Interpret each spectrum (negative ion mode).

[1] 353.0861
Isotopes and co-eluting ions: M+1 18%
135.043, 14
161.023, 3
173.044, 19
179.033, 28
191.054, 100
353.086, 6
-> Chlorogenic Acid, C16H18O9, [M-H]-, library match (level 2). SMILES O=C(C=Cc1ccc(O)c(O)c1)OC1CC(O)(C(=O)O)CC(O)C1O The isomer Cryptochlorogenic acid (O=C(C=Cc1ccc(O)c(O)c1)OC1C(O)CC(O)(C(=O)O)CC1O) fits about as well. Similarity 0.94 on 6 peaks. Observed at 21 s. Collision energy 30.
Annotated peaks: m/z 353.086 C16H17O9- (precursor); m/z 191.054 C7H11O6-; m/z 179.033 C9H7O4-; m/z 173.044 C7H9O5-; m/z 161.023 C9H5O3-; m/z 135.043 C8H7O2-

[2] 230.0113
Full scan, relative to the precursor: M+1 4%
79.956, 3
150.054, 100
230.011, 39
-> Ion C8H8NO5S-, likely [M-H]- of C8H9NO5S; structure open. (p = 0.95). Observed at 22 s. Collision energy 30.
Annotated peaks: m/z 230.011 C8H8NO5S- (precursor); m/z 150.054 C8H8NO2-
Ranked candidates for C8H9NO5S [M-H]-: Paracetamol sulfate, CC(=O)Nc1ccc(OS(=O)(=O)O)cc1 0.11; Benzeneacetamide-4-O-sulphate, NC(=O)Cc1ccc(OS(=O)(=O)O)cc1 0.04; other 0.85

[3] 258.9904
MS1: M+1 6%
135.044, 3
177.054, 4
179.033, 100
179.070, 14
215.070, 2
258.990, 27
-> Ion C9H7O7S-, likely [M-H]- of C9H8O7S; structure open. (p = 1.00). Observed at 23 s. Collision energy 30.
Annotated peaks: m/z 258.990 C9H7O7S- (precursor); m/z 179.033 C9H7O4-

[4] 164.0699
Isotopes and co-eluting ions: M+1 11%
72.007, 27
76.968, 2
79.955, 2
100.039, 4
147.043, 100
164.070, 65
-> Phenylalanine, NC(Cc1ccccc1)C(=O)O; C9H11NO2, [M-H]-. No standard was run. (p = 0.97). Observed at 25 s. Collision energy 30.
Annotated peaks: m/z 164.070 C9H10NO2- (precursor); m/z 147.043 C9H7O2-
Ranked candidates for C9H11NO2 [M-H]-: Phenylalanine, NC(Cc1ccccc1)C(=O)O 0.97; other 0.03

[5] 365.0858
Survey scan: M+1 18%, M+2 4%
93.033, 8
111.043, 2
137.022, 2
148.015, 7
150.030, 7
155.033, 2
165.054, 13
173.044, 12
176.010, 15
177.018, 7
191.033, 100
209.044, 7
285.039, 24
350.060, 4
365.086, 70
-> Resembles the [M-H-H2O]- spectrum of 3-O-Feruloylquinic acid (COc1cc(C=CC(=O)OC2CC(O)(C(=O)O)CC(O)C2O)ccc1O, m/z 349.0929); the precursor differs by +O. Ion formula C17H17O9-. Likely change: an extra oxygen (hydroxylated or oxidized form). The scaffold is a hypothesis. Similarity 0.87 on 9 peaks. Observed at 25 s. Collision energy 30.
Annotated peaks: m/z 365.086 C17H17O9- (precursor); m/z 209.044 C10H9O5-; m/z 191.033 C10H7O4-; m/z 173.044 C7H9O5-; m/z 165.054 C9H9O3-; m/z 155.033 C7H7O4-; m/z 137.022 C7H5O3-

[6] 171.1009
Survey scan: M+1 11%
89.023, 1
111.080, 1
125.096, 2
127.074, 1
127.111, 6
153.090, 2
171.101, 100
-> Ion formula C9H15O3-; adduct and structure open. (p = 0.91). Observed at 26 s. Collision energy 30.
Annotated peaks: m/z 171.101 C9H15O3- (precursor); m/z 153.090 C9H13O2-; m/z 127.111 C8H15O-; m/z 127.074 C7H11O2-; m/z 125.096 C8H13O-; m/z 111.080 C7H11O-; m/z 89.023 C3H5O3-

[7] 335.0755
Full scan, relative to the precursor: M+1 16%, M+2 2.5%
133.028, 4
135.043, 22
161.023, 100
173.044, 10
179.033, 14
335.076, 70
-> Best ion formula, uncertain: C16H15O8-. (p = 0.87). Observed at 26 s. Collision energy 30.
Annotated peaks: m/z 335.076 C16H15O8- (precursor); m/z 179.033 C9H7O4-; m/z 173.044 C7H9O5-; m/z 161.023 C9H5O3-; m/z 135.043 C8H7O2-

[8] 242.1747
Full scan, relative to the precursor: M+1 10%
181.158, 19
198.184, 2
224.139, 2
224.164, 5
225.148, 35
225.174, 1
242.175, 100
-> Ion C13H24NO3-, likely [M-H]- of C13H25NO3; structure open. Likely class: Fatty Acyls. (p = 1.00). Observed at 26 s. Collision energy 30.
Annotated peaks: m/z 242.175 C13H24NO3- (precursor); m/z 225.148 C13H21O3-; m/z 224.164 C13H22NO2-; m/z 198.184 C12H24NO-; m/z 181.158 C12H21O-
Ranked candidates for C13H25NO3 [M-H]-: 13-amino-13-oxotridecanoic acid, NC(=O)CCCCCCCCCCCC(=O)O (in silico) 0.17; other 0.83

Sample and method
Source: Homo sapiens
Acquired on: Thermo Q Exactive Plus Orbitrap
Study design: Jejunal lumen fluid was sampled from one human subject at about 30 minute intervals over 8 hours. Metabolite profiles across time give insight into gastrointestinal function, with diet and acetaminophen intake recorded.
This injection: material: jejunum lumen supernatant; time: time point 11; method: CSH, negative mode; factor: Time point 11
Title: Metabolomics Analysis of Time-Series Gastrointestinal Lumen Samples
